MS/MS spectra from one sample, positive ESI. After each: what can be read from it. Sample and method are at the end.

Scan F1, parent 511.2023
85.0290;59.1 [C4H5O2+],91.0397;28.7 [C3H7O3+],95.0860;36.9 [C7H11+],105.0703;26.9 [C8H9+],123.0806;100.0 [C8H11O+],133.0649;40.9 [C9H9O+],145.0494;36.7 [C6H9O4+],151.0754;96.6 [C9H11O2+],163.0603;42.4 [C6H11O5+],169.0857;29.3 [C9H13O3+]
Annotation?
The ion is C21H35O14+. Estimated probability 0.99. Energy setting: 27.5.

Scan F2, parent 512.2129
55.0551;9.0 [C4H7+],83.0497;100.0 [C5H7O+],85.0290;12.8 [C4H5O2+],87.0082;6.9 [C3H3O3+],97.0290;8.2 [C5H5O2+],109.0290;8.2 [C6H5O2+],127.0392;7.1 [C6H7O3+],147.0805;16.8 [C10H11O+],229.1220;35.7 [C15H17O2+],331.1015;13.2
Which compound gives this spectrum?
Ion C24H34NO11+, likely [M+NH4]+ of C24H30O11; structure open. Estimated probability 0.97. Energy setting: 27.5.

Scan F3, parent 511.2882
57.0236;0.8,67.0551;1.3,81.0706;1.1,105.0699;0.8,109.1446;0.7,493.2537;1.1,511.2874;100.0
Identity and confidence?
Not annotated. Energy setting: 27.5.

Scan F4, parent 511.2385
67.0551;19.6 [C5H7+],81.0705;69.9 [C6H9+],85.0291;36.1 [C4H5O2+],95.0860;12.4 [C7H11+],109.1015;14.3 [C8H13+],123.1170;65.0 [C9H15+],127.1118;22.8 [C8H15O+],145.0495;16.5 [C6H9O4+],169.1223;100.0 [C10H17O2+],187.1328;60.5 [C10H19O3+]
Best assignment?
Ion C22H39O13+, likely [M+H]+ of C22H38O13; structure open. Estimated probability 0.84. Energy setting: 27.5.

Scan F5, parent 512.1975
69.0343;41.5 [C4H5O+],73.0291;77.8 [C3H5O2+],85.0291;59.6 [C4H5O2+],95.0497;39.9 [C6H7O+],97.0289;77.6 [C5H5O2+],109.0652;56.9 [C7H9O+],115.0393;59.6 [C5H7O3+],137.0597;91.5 [C8H9O2+],165.0548;71.1 [C9H9O3+],183.0653;100.0 [C9H11O4+]
Identity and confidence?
Ion C20H34NO14+, likely [M+NH4]+ of C20H30O14; structure open. Likely class: Organooxygen compounds. Estimated probability 0.98. Energy setting: 27.5.

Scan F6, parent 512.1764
67.0549;3.9,108.0811;100.0,123.0680;4.7,124.0759;14.3,134.0600;9.1,136.0757;18.2,152.0705;50.4 [C8H10NO2+],154.0861;2.2,314.1230;60.3 [C14H20NO7+ loss of C9H10O5],512.1766;4.0 [precursor]
Annotation?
Precursor ion composition C23H30NO12+; no structure assigned. Energy setting: 27.5.

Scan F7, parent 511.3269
69.0343;13.8 [C4H5O+],81.0704;6.1 [C6H9+],85.0290;23.6 [C4H5O2+],97.0289;9.8 [C5H5O2+],109.0651;10.6 [C7H9O+],123.0807;27.5 [C8H11O+],127.0391;7.0 [C6H7O3+],179.1430;43.6 [C12H19O+],293.2109;8.8 [C18H29O3+],349.2736;100.0 [C22H37O3+ loss of C6H10O5]
Identity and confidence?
Ion C28H47O8+, likely [M+H]+ of C28H46O8; structure open. Estimated probability 0.81. Energy setting: 27.5.

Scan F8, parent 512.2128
53.0394;4.0 [C4H5+],55.0551;12.8 [C4H7+],81.0340;4.4 [C5H5O+],83.0498;100.0 [C5H7O+],85.0291;6.1 [C4H5O2+],97.0287;4.0 [C5H5O2+],119.0860;13.8 [C9H11+],127.0392;8.0 [C6H7O3+],147.0805;38.4 [C10H11O+],229.1227;11.3 [C15H17O2+]
Which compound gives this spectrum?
Ion C24H34NO11+, likely [M+NH4]+ of C24H30O11; structure open. Estimated probability 0.98. Energy setting: 27.5.

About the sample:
Species named by the depositors: Leonurus japonicus
Mass spectrometer: Q Exactive
Data set: Reference metabolome of Leonurus japonicus, several tissues, redundant spectra removed
